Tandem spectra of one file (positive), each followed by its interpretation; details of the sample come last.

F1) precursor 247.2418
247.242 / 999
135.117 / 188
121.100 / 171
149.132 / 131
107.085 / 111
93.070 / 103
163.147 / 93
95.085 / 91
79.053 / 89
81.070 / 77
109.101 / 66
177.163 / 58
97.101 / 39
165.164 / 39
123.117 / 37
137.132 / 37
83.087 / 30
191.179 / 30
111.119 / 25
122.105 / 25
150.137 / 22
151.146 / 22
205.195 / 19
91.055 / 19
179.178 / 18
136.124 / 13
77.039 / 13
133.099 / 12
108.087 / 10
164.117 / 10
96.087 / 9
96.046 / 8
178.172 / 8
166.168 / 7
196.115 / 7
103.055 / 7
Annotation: The ion is C18H31+. Observed at 302 s.
Peak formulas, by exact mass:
  247.242: C18H31+ (precursor)
  205.195: C15H25+ (loss of C3H6)
  191.179: C14H23+ (loss of C4H8)
  179.178: C13H23+ (loss of C5H8)
  177.163: C13H21+ (loss of C5H10)
  165.164: C12H21+ (loss of C6H10)
  163.147: C12H19+ (loss of C6H12)
  149.132: C11H17+ (loss of C7H14)
  137.132: C10H17+
  135.117: C10H15+
  123.117: C9H15+
  121.100: C9H13+
  109.101: C8H13+
  107.085: C8H11+
  97.101: C7H13+
  95.085: C7H11+
  93.070: C7H9+
  91.055: C7H7+
  81.070: C6H9+
  79.053: C6H7+
  77.039: C6H5+

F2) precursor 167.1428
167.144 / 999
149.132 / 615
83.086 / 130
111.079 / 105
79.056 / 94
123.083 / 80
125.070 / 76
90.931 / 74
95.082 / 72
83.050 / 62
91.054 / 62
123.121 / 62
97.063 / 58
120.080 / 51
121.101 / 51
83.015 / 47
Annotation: The ion is C11H19O+. Observed at 304 s.
Chance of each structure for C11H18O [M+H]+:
  6-methylidene-2-pentyl-2,5-dihydropyran, C=C1CC=CC(CCCCC)O1: 6%
  6-methylidene-2-pentyl-2,3-dihydropyran, C=C1C=CCC(CCCCC)O1: 4%
  something else: 90%
Peak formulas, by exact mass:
  167.144: C11H19O+ (precursor)
  149.132: C11H17+ (loss of H2O)
  121.101: C9H13+ (loss of C2H6O)
  91.054: C7H7+ (loss of C4H12O)
  83.086: C6H11+ (loss of C5H8O)
  83.050: C5H7O+ (loss of C6H12)

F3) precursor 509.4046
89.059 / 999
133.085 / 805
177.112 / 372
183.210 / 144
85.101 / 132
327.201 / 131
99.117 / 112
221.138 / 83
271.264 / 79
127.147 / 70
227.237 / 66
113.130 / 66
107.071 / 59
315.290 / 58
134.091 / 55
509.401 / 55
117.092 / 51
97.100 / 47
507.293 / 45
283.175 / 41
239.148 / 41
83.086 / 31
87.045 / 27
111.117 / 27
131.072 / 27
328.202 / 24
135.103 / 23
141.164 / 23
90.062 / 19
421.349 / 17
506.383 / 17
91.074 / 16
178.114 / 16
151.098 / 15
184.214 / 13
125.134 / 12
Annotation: Ion C27H57O8+, likely [M+H]+ of C27H56O8; structure open. Likely class: Organooxygen compounds. Observed at 306 s.
Chance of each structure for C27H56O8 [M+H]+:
  CCCCCCCCCCCCCOCCOCCOCCOCCOCCOCCOCCO: 13%
  CC(C)CCCCCCCCCCOCCOCCOCCOCCOCCOCCOCCO: 9%
  something else: 78%
Peak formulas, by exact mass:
  509.401: C27H57O8+ (precursor)
  327.201: C14H31O8+
  315.290: C19H39O3+
  283.175: C12H27O7+
  271.264: C17H35O2+
  239.148: C10H23O6+
  227.237: C15H31O+
  183.210: C13H27+
  127.147: C9H19+
  107.071: C4H11O3+
  99.117: C7H15+
  97.100: C7H13+
  85.101: C6H13+

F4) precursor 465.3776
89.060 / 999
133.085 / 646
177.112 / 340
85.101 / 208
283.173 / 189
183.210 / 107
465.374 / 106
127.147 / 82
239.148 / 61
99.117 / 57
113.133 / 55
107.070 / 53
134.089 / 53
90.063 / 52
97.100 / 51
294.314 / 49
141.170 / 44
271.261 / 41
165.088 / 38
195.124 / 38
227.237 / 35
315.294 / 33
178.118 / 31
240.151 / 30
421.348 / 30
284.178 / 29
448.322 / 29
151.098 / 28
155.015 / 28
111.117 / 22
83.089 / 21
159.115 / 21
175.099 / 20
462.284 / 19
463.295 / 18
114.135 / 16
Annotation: Ion C25H53O7+, likely [M+H]+ of C25H52O7; structure open. Likely class: Organooxygen compounds. Observed at 309 s.
Chance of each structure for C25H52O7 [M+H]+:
  CCCCCCCCCCCCCOCCOCCOCCOCCOCCOCCO: 30%
  CC(C)CCCCCCCCCCOCCOCCOCCOCCOCCOCCO: 5%
  something else: 65%
Peak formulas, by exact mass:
  465.374: C25H53O7+ (precursor)
  239.148: C10H23O6+
  183.210: C13H27+
  127.147: C9H19+
  113.133: C8H17+
  107.070: C4H11O3+
  99.117: C7H15+
  97.100: C7H13+
  85.101: C6H13+

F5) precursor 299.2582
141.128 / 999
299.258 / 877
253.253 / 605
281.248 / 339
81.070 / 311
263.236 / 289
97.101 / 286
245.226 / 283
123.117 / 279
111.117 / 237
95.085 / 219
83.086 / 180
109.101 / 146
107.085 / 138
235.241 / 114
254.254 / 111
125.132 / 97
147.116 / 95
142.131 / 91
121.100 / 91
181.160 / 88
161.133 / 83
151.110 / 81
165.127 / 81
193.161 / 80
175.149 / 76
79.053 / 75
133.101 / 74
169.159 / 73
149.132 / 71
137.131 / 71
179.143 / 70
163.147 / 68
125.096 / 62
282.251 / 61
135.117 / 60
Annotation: The ion is C18H35O3+. Likely class: Fatty Acyls. Observed at 313 s.
Peak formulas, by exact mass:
  299.258: C18H35O3+ (precursor)
  281.248: C18H33O2+ (loss of H2O)
  263.236: C18H31O+ (loss of 2 H2O)
  253.253: C17H33O+ (loss of CH2O2)
  245.226: C18H29+ (loss of 3 H2O)
  235.241: C17H31+ (loss of CH2O2 + H2O)
  169.159: C11H21O+
  161.133: C12H17+
  149.132: C11H17+
  141.128: C9H17O+
  137.131: C10H17+
  135.117: C10H15+
  133.101: C10H13+
  125.132: C9H17+
  125.096: C8H13O+
  123.117: C9H15+
  121.100: C9H13+
  111.117: C8H15+
  109.101: C8H13+
  107.085: C8H11+
  97.101: C7H13+
  95.085: C7H11+
  83.086: C6H11+
  81.070: C6H9+
  79.053: C6H7+

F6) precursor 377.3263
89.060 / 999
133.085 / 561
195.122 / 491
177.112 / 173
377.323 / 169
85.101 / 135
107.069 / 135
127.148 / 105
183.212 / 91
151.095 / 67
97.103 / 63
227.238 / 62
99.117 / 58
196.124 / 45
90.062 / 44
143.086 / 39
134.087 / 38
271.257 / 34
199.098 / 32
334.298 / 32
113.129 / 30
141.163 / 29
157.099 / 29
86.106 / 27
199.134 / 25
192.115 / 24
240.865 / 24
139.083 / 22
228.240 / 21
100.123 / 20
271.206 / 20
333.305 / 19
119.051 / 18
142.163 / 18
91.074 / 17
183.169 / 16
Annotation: Ion C21H45O5+, likely [M+H]+ of C21H44O5; structure open. Observed at 319 s.
Chance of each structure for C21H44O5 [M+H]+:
  2-[2-[2-(2-tridecoxyethoxy)ethoxy]ethoxy]ethanol, CCCCCCCCCCCCCOCCOCCOCCOCCO: 43%
  2-[2-[2-[2-(11-methyldodecoxy)ethoxy]ethoxy]ethoxy]ethanol, CC(C)CCCCCCCCCCOCCOCCOCCOCCO: 5%
  something else: 52%
Peak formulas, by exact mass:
  377.323: C21H45O5+ (precursor)
  195.122: C8H19O5+
  127.148: C9H19+
  107.069: C4H11O3+
  99.117: C7H15+
  85.101: C6H13+

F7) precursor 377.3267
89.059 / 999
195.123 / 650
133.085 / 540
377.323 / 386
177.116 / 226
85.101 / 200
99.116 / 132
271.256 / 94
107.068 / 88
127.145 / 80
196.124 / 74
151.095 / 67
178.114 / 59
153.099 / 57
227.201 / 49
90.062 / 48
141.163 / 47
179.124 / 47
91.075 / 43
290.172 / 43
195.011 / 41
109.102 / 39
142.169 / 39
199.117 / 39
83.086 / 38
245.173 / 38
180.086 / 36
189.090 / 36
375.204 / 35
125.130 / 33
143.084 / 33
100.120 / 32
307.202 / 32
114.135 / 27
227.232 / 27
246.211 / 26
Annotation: No confident match or formula. Observed at 320 s.

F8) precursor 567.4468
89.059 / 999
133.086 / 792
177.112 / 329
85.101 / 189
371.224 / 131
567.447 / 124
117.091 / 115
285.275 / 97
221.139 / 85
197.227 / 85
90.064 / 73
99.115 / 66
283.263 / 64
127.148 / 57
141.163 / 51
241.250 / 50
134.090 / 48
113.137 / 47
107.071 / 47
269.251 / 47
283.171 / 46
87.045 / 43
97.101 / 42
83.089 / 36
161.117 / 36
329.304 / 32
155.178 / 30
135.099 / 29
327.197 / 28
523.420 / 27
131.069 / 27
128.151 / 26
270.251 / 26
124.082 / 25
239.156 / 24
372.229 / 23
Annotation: Ion C30H63O9+, likely [M+H]+ of C30H62O9; structure open. Likely class: Organooxygen compounds. Observed at 324 s.
Chance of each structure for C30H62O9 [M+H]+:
  CCCCCCCCCCCCCCOCCOCCOCCOCCOCCOCCOCCOCCO: 49%
  something else: 51%
Peak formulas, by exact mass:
  567.447: C30H63O9+ (precursor)
  283.263: C18H35O2+
  221.139: C10H21O5+
  177.112: C8H17O4+
  141.163: C10H21+
  133.086: C6H13O3+
  127.148: C9H19+
  117.091: C6H13O2+
  107.071: C4H11O3+
  97.101: C7H13+
  89.059: C4H9O2+
  87.045: C4H7O2+
  85.101: C6H13+

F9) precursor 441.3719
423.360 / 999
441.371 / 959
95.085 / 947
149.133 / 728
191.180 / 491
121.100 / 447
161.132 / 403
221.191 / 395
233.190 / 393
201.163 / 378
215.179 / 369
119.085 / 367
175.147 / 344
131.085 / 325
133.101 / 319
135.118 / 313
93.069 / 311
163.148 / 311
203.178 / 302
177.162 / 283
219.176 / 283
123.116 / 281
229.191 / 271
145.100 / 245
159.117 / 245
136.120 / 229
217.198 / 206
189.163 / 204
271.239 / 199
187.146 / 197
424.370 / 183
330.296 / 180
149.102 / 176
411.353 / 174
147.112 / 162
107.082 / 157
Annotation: The ion is C30H49O2+. Likely class: Prenol lipids. Observed at 325 s.
Peak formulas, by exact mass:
  441.371: C30H49O2+ (precursor)
  424.370: C30H48O+•
  423.360: C30H47O+ (loss of H2O)
  233.190: C16H25O+
  215.179: C16H23+
  203.178: C15H23+
  201.163: C15H21+
  191.180: C14H23+
  189.163: C14H21+
  175.147: C13H19+
  163.148: C12H19+
  161.132: C12H17+
  159.117: C12H15+
  149.133: C11H17+
  133.101: C10H13+
  131.085: C10H11+
  123.116: C9H15+
  119.085: C9H11+
  95.085: C7H11+

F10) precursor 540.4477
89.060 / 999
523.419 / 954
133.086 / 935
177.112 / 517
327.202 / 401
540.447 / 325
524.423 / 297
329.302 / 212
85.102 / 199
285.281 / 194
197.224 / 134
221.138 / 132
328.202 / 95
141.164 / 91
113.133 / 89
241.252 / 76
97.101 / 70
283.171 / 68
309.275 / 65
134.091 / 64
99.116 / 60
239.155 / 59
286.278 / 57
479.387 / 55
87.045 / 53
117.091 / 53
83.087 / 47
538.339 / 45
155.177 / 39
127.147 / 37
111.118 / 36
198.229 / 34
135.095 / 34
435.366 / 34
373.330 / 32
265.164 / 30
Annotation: Ion C28H62NO8+, likely [M+NH4]+ of C28H58O8; structure open. Likely class: Organooxygen compounds. Observed at 327 s.
Chance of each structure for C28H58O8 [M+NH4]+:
  CCCCCCCCCCCCCCOCCOCCOCCOCCOCCOCCOCCO: 51%
  something else: 49%
Peak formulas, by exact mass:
  540.447: C28H62NO8+ (precursor)
  523.419: C28H59O8+ (loss of NH3)
  327.202: C14H31O8+
  241.252: C16H33O+
  141.164: C10H21+
  117.091: C6H13O2+
  113.133: C8H17+
  99.116: C7H15+
  97.101: C7H13+
  85.102: C6H13+

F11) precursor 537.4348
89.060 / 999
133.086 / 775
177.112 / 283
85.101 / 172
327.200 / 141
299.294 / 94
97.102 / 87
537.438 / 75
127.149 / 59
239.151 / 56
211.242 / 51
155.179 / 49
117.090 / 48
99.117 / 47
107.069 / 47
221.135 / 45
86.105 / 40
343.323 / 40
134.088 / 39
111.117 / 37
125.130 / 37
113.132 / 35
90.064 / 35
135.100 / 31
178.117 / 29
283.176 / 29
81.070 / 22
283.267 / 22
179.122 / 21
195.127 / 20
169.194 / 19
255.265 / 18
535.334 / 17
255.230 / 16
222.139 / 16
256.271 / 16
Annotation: Ion C29H61O8+, likely [M+H]+ of C29H60O8; structure open. Observed at 348 s.
Chance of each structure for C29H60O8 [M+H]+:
  CCCCCCCCCCCCCCCOCCOCCOCCOCCOCCOCCOCCO: 37%
  CC(C)CCCC(C)CCCC(C)CCOCCOCCOCCOCCOCCOCCOCCO: 3%
  something else: 60%
Peak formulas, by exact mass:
  537.438: C29H61O8+ (precursor)
  327.200: C14H31O8+
  299.294: C19H39O2+
  211.242: C15H31+
  155.179: C11H23+
  99.117: C7H15+
  97.102: C7H13+
  85.101: C6H13+

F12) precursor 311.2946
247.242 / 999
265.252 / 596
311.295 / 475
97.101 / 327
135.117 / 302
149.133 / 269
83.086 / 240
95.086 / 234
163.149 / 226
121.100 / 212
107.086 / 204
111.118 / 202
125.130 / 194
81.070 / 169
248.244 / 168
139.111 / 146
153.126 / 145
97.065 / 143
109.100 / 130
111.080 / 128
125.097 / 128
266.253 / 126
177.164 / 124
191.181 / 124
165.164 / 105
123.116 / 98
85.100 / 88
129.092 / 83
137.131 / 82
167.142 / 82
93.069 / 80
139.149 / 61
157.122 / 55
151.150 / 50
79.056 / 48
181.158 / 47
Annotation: The ion is C20H39O2+. Likely class: Fatty Acyls. Observed at 381 s.
Peak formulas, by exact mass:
  311.295: C20H39O2+ (precursor)
  265.252: C18H33O+ (loss of C2H6O)
  247.242: C18H31+ (loss of C2H8O2)
  181.158: C12H21O+
  167.142: C11H19O+
  165.164: C12H21+
  163.149: C12H19+
  157.122: C9H17O2+
  153.126: C10H17O+
  149.133: C11H17+
  139.111: C9H15O+
  137.131: C10H17+
  135.117: C10H15+
  129.092: C7H13O2+
  121.100: C9H13+
  111.118: C8H15+
  111.080: C7H11O+
  109.100: C8H13+
  107.086: C8H11+
  97.101: C7H13+
  97.065: C6H9O+
  95.086: C7H11+
  93.069: C7H9+
  83.086: C6H11+
  81.070: C6H9+

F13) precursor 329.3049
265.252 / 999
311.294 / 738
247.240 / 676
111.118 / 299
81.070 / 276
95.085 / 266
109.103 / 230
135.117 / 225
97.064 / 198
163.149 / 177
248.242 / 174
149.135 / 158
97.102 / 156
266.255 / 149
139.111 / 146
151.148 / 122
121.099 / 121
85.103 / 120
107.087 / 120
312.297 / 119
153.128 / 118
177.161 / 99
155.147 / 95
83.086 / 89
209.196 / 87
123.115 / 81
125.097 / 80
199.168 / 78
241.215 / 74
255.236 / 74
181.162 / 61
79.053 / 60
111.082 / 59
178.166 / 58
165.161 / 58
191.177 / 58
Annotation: The ion is C20H41O3+. This ion alone may not settle the call. Observed at 382 s.
Peak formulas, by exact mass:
  311.294: C20H39O2+ (loss of H2O)
  265.252: C18H33O+ (loss of C2H8O2)
  241.215: C15H29O2+ (loss of C5H12O)
  199.168: C12H23O2+
  163.149: C12H19+
  151.148: C11H19+
  139.111: C9H15O+
  135.117: C10H15+
  125.097: C8H13O+
  95.085: C7H11+
  83.086: C6H11+
  81.070: C6H9+
  79.053: C6H7+

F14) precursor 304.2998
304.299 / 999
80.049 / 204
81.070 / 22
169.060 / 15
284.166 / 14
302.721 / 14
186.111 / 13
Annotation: The ion is C21H38N+. Likely class: Pyridines and derivatives. Observed at 387 s.
Peak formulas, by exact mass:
  304.299: C21H38N+ (precursor)
  81.070: C6H9+
  80.049: C5H6N+

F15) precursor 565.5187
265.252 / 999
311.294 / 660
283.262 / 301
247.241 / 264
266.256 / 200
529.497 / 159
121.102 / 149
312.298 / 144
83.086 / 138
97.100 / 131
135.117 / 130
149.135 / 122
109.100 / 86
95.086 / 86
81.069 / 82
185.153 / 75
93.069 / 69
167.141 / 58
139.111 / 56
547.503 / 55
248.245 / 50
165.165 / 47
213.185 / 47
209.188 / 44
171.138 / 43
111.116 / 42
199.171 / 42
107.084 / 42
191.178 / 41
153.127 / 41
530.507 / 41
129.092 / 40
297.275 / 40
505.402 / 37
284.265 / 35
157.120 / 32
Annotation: The ion is C36H69O4+. Observed at 402 s.
Peak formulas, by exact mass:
  529.497: C36H65O2+ (loss of 2 H2O)
  311.294: C20H39O2+
  283.262: C18H35O2+
  265.252: C18H33O+
  247.241: C18H31+
  213.185: C13H25O2+
  185.153: C11H21O2+
  171.138: C10H19O2+
  165.165: C12H21+
  153.127: C10H17O+
  139.111: C9H15O+
  135.117: C10H15+
  121.102: C9H13+
  111.116: C8H15+
  109.100: C8H13+
  107.084: C8H11+
  97.100: C7H13+
  95.086: C7H11+
  93.069: C7H9+
  83.086: C6H11+
  81.069: C6H9+

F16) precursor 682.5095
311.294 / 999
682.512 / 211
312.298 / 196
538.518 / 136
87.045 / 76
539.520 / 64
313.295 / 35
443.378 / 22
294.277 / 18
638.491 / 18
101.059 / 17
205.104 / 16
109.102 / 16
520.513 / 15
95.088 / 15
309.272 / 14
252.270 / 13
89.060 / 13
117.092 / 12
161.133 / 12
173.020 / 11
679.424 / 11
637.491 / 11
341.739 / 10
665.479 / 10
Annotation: Unknown. Observed at 408 s.

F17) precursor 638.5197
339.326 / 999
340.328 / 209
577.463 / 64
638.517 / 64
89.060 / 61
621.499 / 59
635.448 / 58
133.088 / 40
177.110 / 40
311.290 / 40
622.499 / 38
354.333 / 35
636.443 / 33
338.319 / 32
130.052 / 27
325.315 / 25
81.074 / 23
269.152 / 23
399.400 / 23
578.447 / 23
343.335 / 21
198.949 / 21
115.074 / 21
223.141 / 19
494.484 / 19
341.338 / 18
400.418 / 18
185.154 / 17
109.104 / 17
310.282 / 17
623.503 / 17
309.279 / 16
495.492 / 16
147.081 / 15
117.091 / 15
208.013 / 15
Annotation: Ion C34H72NO9+, likely [M+NH4]+ of C34H68O9; structure open. Observed at 431 s.
Chance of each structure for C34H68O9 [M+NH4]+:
  CCCCCCCCCCCCCCCCCCCC(=O)OCCOCCOCCOCCOCCOCCOCCO (in silico): 18%
  CCCCCCCCC=CCCCCCCCCOCCOCCOCCOCCOCCOCCOCCOCCO: 7%
  something else: 75%
Peak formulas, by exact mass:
  638.517: C34H72NO9+ (precursor)
  339.326: C22H43O2+

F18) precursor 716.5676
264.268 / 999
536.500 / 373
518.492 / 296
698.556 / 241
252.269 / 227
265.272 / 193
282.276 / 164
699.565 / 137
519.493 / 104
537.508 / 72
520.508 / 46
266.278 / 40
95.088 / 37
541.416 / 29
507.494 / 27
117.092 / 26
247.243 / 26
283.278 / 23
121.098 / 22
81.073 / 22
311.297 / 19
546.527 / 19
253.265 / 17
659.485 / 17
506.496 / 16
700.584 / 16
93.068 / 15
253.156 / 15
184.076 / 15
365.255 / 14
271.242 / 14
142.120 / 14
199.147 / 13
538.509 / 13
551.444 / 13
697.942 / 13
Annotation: Ion C40H78NO9+, likely [M+H]+ of C40H77NO9; structure open. Likely class: Sphingolipids. Observed at 433 s.
Peak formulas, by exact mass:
  698.556: C40H76NO8+ (loss of H2O)
  520.508: C34H66NO2+
  518.492: C34H64NO2+
  264.268: C18H34N+
  252.269: C17H34N+

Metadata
Organism: Homo sapiens
Mass spectrometer: maXis
Extract: 90% ethanol-water
Material: feces (swab extract)
Study: AMG Veg 500 09222016
